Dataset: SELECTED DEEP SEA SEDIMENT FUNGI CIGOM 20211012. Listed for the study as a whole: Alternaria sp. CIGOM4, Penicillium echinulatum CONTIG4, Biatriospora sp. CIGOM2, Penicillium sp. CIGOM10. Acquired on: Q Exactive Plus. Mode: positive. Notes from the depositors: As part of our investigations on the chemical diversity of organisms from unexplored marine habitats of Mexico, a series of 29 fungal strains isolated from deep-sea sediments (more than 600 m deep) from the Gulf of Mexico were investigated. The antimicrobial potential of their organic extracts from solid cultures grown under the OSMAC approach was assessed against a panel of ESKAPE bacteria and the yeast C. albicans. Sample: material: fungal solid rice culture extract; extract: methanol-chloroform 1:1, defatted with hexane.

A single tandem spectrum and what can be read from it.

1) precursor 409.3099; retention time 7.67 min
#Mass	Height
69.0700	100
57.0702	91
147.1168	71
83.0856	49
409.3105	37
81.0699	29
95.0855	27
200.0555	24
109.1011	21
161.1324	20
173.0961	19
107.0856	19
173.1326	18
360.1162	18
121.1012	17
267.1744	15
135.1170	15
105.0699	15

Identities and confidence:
1 (409.3099): Tentative composition C28H41O2+. (p = 0.81).
Ranked candidates for C28H40O2 [M+H]+: CC12CCC(O)CC1=CCC1C2CCC2(C)C(C(=O)CCC3=CCCC=C3)CCC12 0.19 | CC(COc1ccccc1)C1CCC2C3CC=C4CC(O)CCC4(C)C3CCC12C 0.14 | not listed 0.67
Peak formulas, by exact mass: m/z 57.0702 C4H9+ | m/z 69.0700 C5H9+ | m/z 81.0699 C6H9+ | m/z 83.0856 C6H11+ | m/z 95.0855 C7H11+ | m/z 105.0699 C8H9+ | m/z 107.0856 C8H11+ | m/z 109.1011 C8H13+ | m/z 121.1012 C9H13+ | m/z 135.1170 C10H15+ | m/z 147.1168 C11H15+ | m/z 173.0961 C12H13O+ | m/z 267.1744 C19H23O+ | m/z 409.3105 C28H41O2+ (precursor)
